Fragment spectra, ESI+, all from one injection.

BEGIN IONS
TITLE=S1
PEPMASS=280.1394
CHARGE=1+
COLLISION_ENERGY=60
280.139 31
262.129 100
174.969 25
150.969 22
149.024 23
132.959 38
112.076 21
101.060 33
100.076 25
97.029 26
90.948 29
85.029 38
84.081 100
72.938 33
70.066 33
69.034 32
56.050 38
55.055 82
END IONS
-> Ion C11H22NO7+, likely [M+H]+ of C11H21NO7; structure open. tR 96 s.
Structure candidates for C11H21NO7 [M+H]+, most likely first: O=C(O)CCCCNCC(=O)C(O)C(O)C(O)CO: 0.18 | O=C(O)CCCCNCC1(O)OC(CO)C(O)C1O (in silico): 0.11 | other: 0.71
Peaks: 55.055: C4H7+ | 56.050: C3H6N+ | 69.034: C4H5O+ | 70.066: C4H8N+ | 84.081: C5H10N+ | 85.029: C4H5O2+ | 97.029: C5H5O2+ | 100.076: C5H10NO+ | 101.060: C5H9O2+ | 112.076: C6H10NO+ | 149.024: C8H5O3+ | 262.129: C11H20NO6+ (H2O lost) | 280.139: C11H22NO7+ precursor

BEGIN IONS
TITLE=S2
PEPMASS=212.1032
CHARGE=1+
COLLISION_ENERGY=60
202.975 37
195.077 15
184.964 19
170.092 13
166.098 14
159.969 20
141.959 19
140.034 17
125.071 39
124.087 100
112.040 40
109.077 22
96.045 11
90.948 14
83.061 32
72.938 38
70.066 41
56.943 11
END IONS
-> Ion C9H14N3O3+, likely [M+H]+ of C9H13N3O3; structure open. tR 126 s.
Structure candidates for C9H13N3O3 [M+H]+, most likely first: N-Acetyl-3-methylhistidine, CC(=O)NC(Cc1cncn1C)C(=O)O: 0.11 | N-Acetyl-1-methyl-histidine, CC(=O)NC(Cc1cn(C)cn1)C(=O)O: 0.07 | other: 0.82
Peaks: 70.066: C4H8N+ | 83.061: C4H7N2+ | 96.045: C5H6NO+ | 109.077: C6H9N2+ | 112.040: C5H6NO2+ | 124.087: C6H10N3+ (C3H4O3 lost) | 125.071: C6H9N2O+ (C3H5NO2 lost) | 140.034: C6H6NO3+ (C3H8N2 lost) | 166.098: C8H12N3O+ (CH2O2 lost) | 195.077: C9H11N2O3+ (NH3 lost)

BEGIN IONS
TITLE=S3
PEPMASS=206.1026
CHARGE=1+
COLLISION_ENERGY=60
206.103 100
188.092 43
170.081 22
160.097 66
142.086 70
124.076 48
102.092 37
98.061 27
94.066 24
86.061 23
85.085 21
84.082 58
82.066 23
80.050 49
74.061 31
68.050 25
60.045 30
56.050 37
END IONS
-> Ion C8H16NO5+, likely [M+H]+ of C8H15NO5; structure open. tR 79 s.
Structure candidates for C8H15NO5 [M+H]+, most likely first: Casuarine, OCC1C(O)C(O)C2C(O)C(O)CN12: 0.10 | other: 0.90
Peaks: 56.050: C3H6N+ | 60.045: C2H6NO+ | 68.050: C4H6N+ | 74.061: C3H8NO+ | 80.050: C5H6N+ | 82.066: C5H8N+ | 84.082: C5H10N+ | 86.061: C4H8NO+ | 94.066: C6H8N+ | 98.061: C5H8NO+ | 102.092: C5H12NO+ | 124.076: C7H10NO+ (CH6O4 lost) | 142.086: C7H12NO2+ (CH2O2 + H2O lost) | 160.097: C7H14NO3+ (CH2O2 lost) | 170.081: C8H12NO3+ (2 H2O lost) | 188.092: C8H14NO4+ (H2O lost) | 206.103: C8H16NO5+ precursor

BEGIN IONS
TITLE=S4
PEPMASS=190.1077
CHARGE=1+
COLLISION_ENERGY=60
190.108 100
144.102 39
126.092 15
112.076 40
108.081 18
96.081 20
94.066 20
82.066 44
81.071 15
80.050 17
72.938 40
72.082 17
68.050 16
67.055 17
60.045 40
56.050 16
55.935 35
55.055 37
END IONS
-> The ion is C8H16NO4+. tR 122 s.
Peaks: 55.055: C4H7+ | 56.050: C3H6N+ | 60.045: C2H6NO+ | 67.055: C5H7+ | 68.050: C4H6N+ | 72.082: C4H10N+ | 80.050: C5H6N+ | 81.071: C6H9+ | 82.066: C5H8N+ | 94.066: C6H8N+ (C2H8O4 lost) | 96.081: C6H10N+ (C2H6O4 lost) | 108.081: C7H10N+ (CH6O4 lost) | 112.076: C6H10NO+ (C2H6O3 lost) | 126.092: C7H12NO+ (CH2O2 + H2O lost) | 144.102: C7H14NO2+ (CH2O2 lost) | 190.108: C8H16NO4+ precursor

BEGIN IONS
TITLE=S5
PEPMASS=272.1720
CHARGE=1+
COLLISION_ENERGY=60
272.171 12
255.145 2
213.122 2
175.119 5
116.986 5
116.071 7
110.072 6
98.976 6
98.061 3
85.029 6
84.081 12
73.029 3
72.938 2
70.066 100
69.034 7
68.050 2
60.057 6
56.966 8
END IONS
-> Ion C11H22N5O3+, likely [M+H]+ of C11H21N5O3; structure open. Class: Carboxylic acids and derivatives. tR 96 s.
Structure candidates for C11H21N5O3 [M+H]+, most likely first: NC(N)=NCCCC(N)C(=O)N1CCCC1C(=O)O: 0.40 | Prolylarginine, N=C(N)NCCCC(NC(=O)C1CCCN1)C(=O)O: 0.07 | other: 0.53
Peaks: 69.034: C4H5O+ | 70.066: C4H8N+ | 84.081: C5H10N+ | 85.029: C4H5O2+ | 110.072: C5H8N3+ | 116.071: C5H10NO2+ | 175.119: C6H15N4O2+ (C5H7NO lost) | 272.171: C11H22N5O3+ precursor

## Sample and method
Instrument: Thermo Q Exactive Orbitrap
Run type: pooled QC
This injection: chromatography: Reversed phase; ACQUITY UPLC HSS T3 (100 x 2.1mm, 1.8um); material: Feces; duration: 2 weeks
Project: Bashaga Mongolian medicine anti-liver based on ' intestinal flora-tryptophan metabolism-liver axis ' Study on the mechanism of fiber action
